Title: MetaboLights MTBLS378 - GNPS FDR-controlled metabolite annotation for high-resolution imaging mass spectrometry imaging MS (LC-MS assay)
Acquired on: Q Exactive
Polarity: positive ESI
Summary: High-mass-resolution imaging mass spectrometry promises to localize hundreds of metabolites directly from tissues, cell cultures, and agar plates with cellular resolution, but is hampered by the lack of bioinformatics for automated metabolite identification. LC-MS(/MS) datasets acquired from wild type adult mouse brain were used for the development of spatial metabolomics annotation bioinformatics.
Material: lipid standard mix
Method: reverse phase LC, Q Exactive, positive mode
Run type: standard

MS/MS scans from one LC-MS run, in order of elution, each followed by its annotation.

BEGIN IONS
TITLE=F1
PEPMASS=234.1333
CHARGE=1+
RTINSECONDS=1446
217.1071 100 C10H17O5+ (NH3 lost)
173.0807 37 C8H13O4+ (C2H7NO lost)
70.9958 23
155.0704 17 C8H11O3+ (C2H9NO2 lost)
111.0444 12 C6H7O2+
70.9924 4
199.0969 4
END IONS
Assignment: Ion formula C10H20NO5+; adduct and structure open. Confidence 1.00.

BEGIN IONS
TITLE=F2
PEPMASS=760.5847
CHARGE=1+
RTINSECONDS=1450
184.0733 100
760.5846 41 precursor
86.0970 12 C5H12N+
60.0817 9 C3H10N+
125.0001 5
97.0766 4
END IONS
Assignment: [M+H]+ of PC 34:1, C42H82NO8P (rule-based lipid annotation). Sum composition; the individual chains are not resolved.

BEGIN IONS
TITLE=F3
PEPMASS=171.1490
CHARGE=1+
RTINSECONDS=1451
58.0660 100 C3H8N+
171.1502 44 precursor
129.1024 22 C6H13N2O+ (C3H6 lost)
89.0715 17 C3H9N2O+ (C6H10 lost)
72.0452 11 C3H6NO+ (C6H13N lost)
111.0922 8 C6H11N2+ (C3H8O lost)
86.0971 4
153.0909 3
END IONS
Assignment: Ion formula C9H19N2O+; adduct and structure open. Confidence 1.00.
Possible structures for C9H18N2O [M+H]+ (probability): 3-Cyclohexyl-1,1-dimethylurea, CN(C)C(=O)NC1CCCCC1 (0.11); something else (0.89)

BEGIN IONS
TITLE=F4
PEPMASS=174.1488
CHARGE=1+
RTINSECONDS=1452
114.0917 100 C6H12NO+ (C3H8O lost)
72.0816 28 C4H10N+
132.1021 10 C6H14NO2+ (C3H6 lost)
174.1495 10 precursor
139.0757 8
156.1382 7 C9H18NO+ (H2O lost)
139.1123 6 C9H15O+ (H2O + NH3 lost)
157.0852 5
98.0969 4 C6H12N+ (C3H8O2 lost)
END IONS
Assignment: Ion C9H20NO2+, likely [M+H]+ of C9H19NO2; structure open. Confidence 0.97.
Possible structures for C9H19NO2 [M+H]+ (probability): CC(=O)CC(C)NC(C)(C)CO (in silico) (0.14); something else (0.86)

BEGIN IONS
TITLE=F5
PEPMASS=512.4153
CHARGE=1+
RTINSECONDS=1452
512.4168 100 precursor
89.0603 79 C4H9O2+
133.0861 30 C6H13O3+
495.3922 19 C26H55O8+ (NH3 lost)
327.2020 18 C14H31O8+
468.9315 6
409.4341 5
132.0287 4
57.0706 4 C4H9+
END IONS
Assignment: Ion C26H58NO8+, likely [M+NH4]+ of C26H54O8; structure open. Class: Organooxygen compounds. Confidence 0.93.
Possible structures for C26H54O8 [M+NH4]+ (probability): Dodecylheptaglycol, CCCCCCCCCCCCOCCOCCOCCOCCOCCOCCOCCO (0.30); CCCCCCCCCCC(C)OCCOCCOCCOCCOCCOCCOCCO (in silico) (0.05); something else (0.65)

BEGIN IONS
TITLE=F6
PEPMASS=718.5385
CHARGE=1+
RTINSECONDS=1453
605.5416 100 C38H71NO4+•
95.0860 11 C7H11+
81.0706 10 C6H9+
83.0862 10 C6H11+
69.0707 10 C5H9+
97.1017 8 C7H13+
603.5345 8
121.1014 7 C9H13+
67.0549 6 C5H7+
703.5181 6
END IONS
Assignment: Ion formula C39H77NO8P+; adduct and structure open. Confidence 0.99.

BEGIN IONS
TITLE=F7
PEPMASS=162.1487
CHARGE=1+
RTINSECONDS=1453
162.1488 100 precursor
144.1385 96 C8H18NO+ (H2O lost)
71.0915 40
126.1281 33 C8H16N+ (2 H2O lost)
58.0660 20 C3H8N+
102.0919 18 C5H12NO+ (C3H8O lost)
86.0973 17 C5H12N+ (C3H8O2 lost)
127.1122 8 C8H15O+ (H2O + NH3 lost)
88.0763 6 C4H10NO+ (C4H10O lost)
100.1125 5 C6H14N+ (C2H6O2 lost)
END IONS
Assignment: Ion formula C8H20NO2+; adduct and structure open. Confidence 0.99.

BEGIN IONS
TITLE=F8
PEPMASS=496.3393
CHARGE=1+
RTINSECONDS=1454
496.3402 100 precursor
184.0734 80
104.1074 50 C5H14NO+
86.0970 13 C5H12N+
89.0603 7
283.1754 4
125.0002 4
60.0816 3
133.0862 3
END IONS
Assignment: Fragments are those of a lysophosphatidylcholine. Mass fits LPC 16:0, C24H50NO7P, as [M+H]+. The spectrum gives chain length, not branching or attachment site.

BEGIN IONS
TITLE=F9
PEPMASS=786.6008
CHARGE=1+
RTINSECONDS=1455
184.0735 100
786.6020 36 precursor
86.0971 13 C5H12N+
125.0000 6
60.0816 3
END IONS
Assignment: PC 36:2, C44H84NO8P, [M+H]+; phosphatidylcholine by its class-specific fragments. Sum composition; the individual chains are not resolved.

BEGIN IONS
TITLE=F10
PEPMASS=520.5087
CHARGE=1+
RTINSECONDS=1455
520.5081 100 precursor
264.2690 16 C18H34N+
177.0547 14
280.2629 12
502.4969 7
57.0708 7 C4H9+
69.0706 6 C5H9+
83.0861 6 C6H11+
81.0705 6 C6H9+
95.0862 6 C7H11+
END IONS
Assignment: Level 3: Cer 18:1;O2/16:0 | C34H67NO3 | [M+H-H2O]+.

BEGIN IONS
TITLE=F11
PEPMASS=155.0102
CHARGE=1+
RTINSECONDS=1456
98.9846 100 H4O4P+ (C3H4O lost)
109.1018 35
67.0551 23
137.1071 12
155.0103 11 precursor
57.0343 9 C3H5O+ (H3PO4 lost)
95.0863 8
81.0706 7
99.0446 7
97.0653 7
END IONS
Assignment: Ion formula C3H8O5P+; adduct and structure open. Possibly formed in the source. Confidence 0.99.

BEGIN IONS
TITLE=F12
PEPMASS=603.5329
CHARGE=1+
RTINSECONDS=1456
603.5346 100 precursor
95.0860 19 C7H11+
69.0707 18 C5H9+
81.0705 16 C6H9+
83.0861 16 C6H11+
67.0550 13 C5H7+
97.1016 10 C7H13+
121.1014 10 C9H13+
109.1015 9 C8H13+
135.1169 8 C10H15+
END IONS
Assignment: Ion C39H71O4+, likely [M+H-H2O]+ of C39H72O5; structure open. Confidence 0.95.

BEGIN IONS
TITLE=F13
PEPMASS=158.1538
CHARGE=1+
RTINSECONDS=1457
158.1540 100 precursor
102.0918 26 C5H12NO+ (C4H8 lost)
57.0708 2 C4H9+
116.0710 2
140.1071 2
98.0968 2 C6H12N+ (C3H8O lost)
98.0608 2
71.0501 1 C4H7O+ (C5H13N lost)
94.0607 1
99.0448 1
END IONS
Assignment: Ion C9H20NO+, likely [M+H]+ of C9H19NO; structure open. Confidence 0.95.
Possible structures for C9H19NO [M+H]+ (probability): N,N-dibutylformamide, CCCCN(C=O)CCCC (0.14); N-tert-butyl-2,2-dimethylpropanamide, CC(C)(C)NC(=O)C(C)(C)C (0.08); something else (0.78)

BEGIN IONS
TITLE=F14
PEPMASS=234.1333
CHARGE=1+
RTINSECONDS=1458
217.1071 100 C10H17O5+ (NH3 lost)
173.0810 32 C8H13O4+ (C2H7NO lost)
70.9975 18
155.0706 17 C8H11O3+ (C2H9NO2 lost)
111.0443 12 C6H7O2+
70.9933 6
217.1279 3
129.0547 3
END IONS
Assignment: Ion formula C10H20NO5+; adduct and structure open. Confidence 1.00.

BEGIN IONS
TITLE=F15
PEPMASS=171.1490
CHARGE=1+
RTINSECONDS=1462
58.0660 100 C3H8N+
171.1498 36 precursor
129.1023 20 C6H13N2O+ (C3H6 lost)
89.0714 14 C3H9N2O+ (C6H10 lost)
111.0922 11 C6H11N2+ (C3H8O lost)
72.0452 10 C3H6NO+ (C6H13N lost)
86.0973 4 C5H12N+ (C4H7NO lost)
107.0862 3
111.0809 3
93.0706 3
END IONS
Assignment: Ion formula C9H19N2O+; adduct and structure open. Confidence 1.00.
Possible structures for C9H18N2O [M+H]+ (probability): 3-Cyclohexyl-1,1-dimethylurea, CN(C)C(=O)NC1CCCCC1 (0.11); something else (0.89)

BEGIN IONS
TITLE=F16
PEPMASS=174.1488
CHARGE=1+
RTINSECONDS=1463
114.0917 100 C6H12NO+ (C3H8O lost)
72.0816 38 C4H10N+
132.1022 15 C6H14NO2+ (C3H6 lost)
156.1389 7 C9H18NO+ (H2O lost)
174.1485 7 precursor
139.0753 6
72.0451 4
91.8697 3
END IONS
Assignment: Ion C9H20NO2+, likely [M+H]+ of C9H19NO2; structure open. Confidence 0.97.
Possible structures for C9H19NO2 [M+H]+ (probability): CC(=O)CC(C)NC(C)(C)CO (in silico) (0.14); something else (0.86)

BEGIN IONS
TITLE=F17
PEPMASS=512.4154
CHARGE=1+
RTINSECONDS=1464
512.4166 100 precursor
89.0603 56 C4H9O2+
133.0863 32 C6H13O3+
327.2029 23 C14H31O8+
495.3881 10
322.3050 6
136.9655 5
343.8242 5
58.0630 4
END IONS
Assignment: Ion C26H58NO8+, likely [M+NH4]+ of C26H54O8; structure open. Class: Organooxygen compounds. Confidence 0.93.
Possible structures for C26H54O8 [M+NH4]+ (probability): Dodecylheptaglycol, CCCCCCCCCCCCOCCOCCOCCOCCOCCOCCOCCO (0.30); CCCCCCCCCCC(C)OCCOCCOCCOCCOCCOCCOCCO (in silico) (0.05); something else (0.65)

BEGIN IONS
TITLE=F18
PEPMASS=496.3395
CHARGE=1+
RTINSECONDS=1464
496.3399 100 precursor
184.0734 75
104.1075 50 C5H14NO+
86.0970 12 C5H12N+
89.0603 7
478.3273 4
124.9999 4
283.1756 4
60.0817 3
133.0861 3
END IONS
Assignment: Fragments are those of a lysophosphatidylcholine. Mass fits LPC 16:0, C24H50NO7P, as [M+H]+.

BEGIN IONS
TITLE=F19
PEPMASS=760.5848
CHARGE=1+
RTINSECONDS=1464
184.0734 100
760.5851 38 precursor
86.0971 12 C5H12N+
60.0817 8 C3H10N+
125.0002 5
END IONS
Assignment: Level 3: PC 34:1 | C42H82NO8P | [M+H]+. Only the total of carbons and double bonds is known.

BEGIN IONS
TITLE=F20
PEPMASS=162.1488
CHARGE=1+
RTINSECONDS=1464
144.1385 100 C8H18NO+ (H2O lost)
162.1489 99 precursor
71.0922 40
126.1278 23 C8H16N+ (2 H2O lost)
102.0920 17 C5H12NO+ (C3H8O lost)
58.0660 15 C3H8N+
127.1121 15 C8H15O+ (H2O + NH3 lost)
86.0971 14 C5H12N+ (C3H8O2 lost)
76.0765 7 C3H10NO+ (C5H10O lost)
71.0893 6
END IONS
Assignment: Ion formula C8H20NO2+; adduct and structure open. Confidence 0.99.
